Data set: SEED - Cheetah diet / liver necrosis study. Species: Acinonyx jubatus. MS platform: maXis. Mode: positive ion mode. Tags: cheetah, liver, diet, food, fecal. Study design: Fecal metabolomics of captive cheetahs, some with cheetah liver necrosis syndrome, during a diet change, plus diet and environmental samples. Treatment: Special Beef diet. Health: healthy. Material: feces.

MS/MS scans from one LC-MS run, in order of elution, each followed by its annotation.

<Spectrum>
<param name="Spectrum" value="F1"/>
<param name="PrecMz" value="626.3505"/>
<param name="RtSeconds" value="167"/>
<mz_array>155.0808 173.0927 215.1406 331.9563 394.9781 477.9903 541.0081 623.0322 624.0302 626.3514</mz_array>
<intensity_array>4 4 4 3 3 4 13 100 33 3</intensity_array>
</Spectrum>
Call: No confident match or formula.

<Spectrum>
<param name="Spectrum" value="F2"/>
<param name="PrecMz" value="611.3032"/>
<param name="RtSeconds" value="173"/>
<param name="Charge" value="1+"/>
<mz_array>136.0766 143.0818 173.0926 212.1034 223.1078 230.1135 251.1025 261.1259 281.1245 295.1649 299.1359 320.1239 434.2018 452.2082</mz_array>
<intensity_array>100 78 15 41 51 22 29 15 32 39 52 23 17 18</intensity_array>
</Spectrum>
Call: Ion C27H43N6O10+, likely [M+H]+ of C27H42N6O10; structure open. Likely class: Polypeptides.
Ranked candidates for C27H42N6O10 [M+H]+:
CC(C)CC(NC(=O)C(Cc1ccc(O)cc1)NC(=O)C(CO)NC(=O)C(CO)NC(=O)C(C)NC(=O)C(C)N)C(=O)O (in silico): 0.10
CCC(C)C(NC(=O)C(Cc1ccc(O)cc1)NC(=O)C(CO)NC(=O)C(CO)NC(=O)C(C)NC(=O)C(C)N)C(=O)O (in silico): 0.05
other: 0.85
Peak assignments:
434.2018 C17H30N4O9+•
261.1259 C14H17N2O3+
230.1135 C7H14N6O3+•
212.1034 C9H14N3O3+
173.0926 C7H13N2O3+
143.0818 C6H11N2O2+
136.0766 C8H10NO+

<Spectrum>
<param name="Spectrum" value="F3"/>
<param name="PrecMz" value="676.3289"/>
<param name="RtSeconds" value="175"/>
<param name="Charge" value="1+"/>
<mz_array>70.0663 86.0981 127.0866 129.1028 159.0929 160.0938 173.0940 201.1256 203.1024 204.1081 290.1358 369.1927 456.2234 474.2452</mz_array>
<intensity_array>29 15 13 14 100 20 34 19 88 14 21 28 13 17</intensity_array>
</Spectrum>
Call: Ion C31H46N7O10+, likely [M+H]+ of C31H45N7O10; structure open. Likely class: Polypeptides.
Ranked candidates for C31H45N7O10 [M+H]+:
CC(C)C(N)C(=O)NC(C(=O)NC(Cc1c[nH]c2ccccc12)C(=O)NC(CO)C(=O)N1CCCC1C(=O)NC(CO)C(=O)O)C(C)O (in silico): 0.17
other: 0.83
Peak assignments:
290.1358 C11H20N3O6+
173.0940 C7H13N2O3+
159.0929 C10H11N2+
129.1028 C6H13N2O+
127.0866 C6H11N2O+
70.0663 C4H8N+

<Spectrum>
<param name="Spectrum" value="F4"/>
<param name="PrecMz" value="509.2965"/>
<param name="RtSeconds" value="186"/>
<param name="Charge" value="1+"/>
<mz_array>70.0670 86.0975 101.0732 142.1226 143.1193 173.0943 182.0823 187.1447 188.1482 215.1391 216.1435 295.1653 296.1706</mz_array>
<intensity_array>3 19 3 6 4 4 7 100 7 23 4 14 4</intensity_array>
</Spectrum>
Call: Ion C25H41N4O7+, likely [M+H]+ of C25H40N4O7; structure open.
Ranked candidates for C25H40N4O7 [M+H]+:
CCC(C)C(NC(=O)C(N)C(C)O)C(=O)NC(CC(C)C)C(=O)NC(Cc1ccc(O)cc1)C(=O)O (in silico): 0.07
CC(C)CC(NC(=O)C(CC(C)C)NC(=O)C(N)C(C)O)C(=O)NC(Cc1ccc(O)cc1)C(=O)O (in silico): 0.04
other: 0.89
Peak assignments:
295.1653 C15H23N2O4+
215.1391 C10H19N2O3+
187.1447 C9H19N2O2+
182.0823 C9H12NO3+
143.1193 C7H15N2O+
142.1226 C8H16NO+
86.0975 C5H12N+

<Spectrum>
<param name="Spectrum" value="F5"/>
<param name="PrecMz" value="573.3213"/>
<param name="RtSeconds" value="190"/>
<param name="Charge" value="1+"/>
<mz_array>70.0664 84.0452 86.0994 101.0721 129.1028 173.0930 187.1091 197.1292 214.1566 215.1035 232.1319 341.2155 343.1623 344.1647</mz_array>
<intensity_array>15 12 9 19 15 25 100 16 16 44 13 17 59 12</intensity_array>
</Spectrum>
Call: Ion C25H45N6O9+, likely [M+H]+ of C25H44N6O9; structure open. Likely class: Carboxylic acids and derivatives.
Ranked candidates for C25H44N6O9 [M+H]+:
CC(C)CC(NC(=O)C(CCC(N)=O)NC(=O)C(NC(=O)C(N)CC(=O)O)C(C)C)C(=O)NC(C(=O)O)C(C)C (in silico): 0.07
CCC(C)C(NC(=O)C(CCC(N)=O)NC(=O)C(NC(=O)C(N)CC(=O)O)C(C)C)C(=O)NC(C(=O)O)C(C)C (in silico): 0.04
other: 0.89
Peak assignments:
343.1623 C14H23N4O6+
341.2155 C11H29N6O6+
215.1035 C9H15N2O4+
214.1566 C10H20N3O2+
197.1292 C10H17N2O2+
187.1091 C8H15N2O3+
173.0930 C7H13N2O3+
129.1028 C6H13N2O+
101.0721 C4H9N2O+
84.0452 C4H6NO+
70.0664 C4H8N+
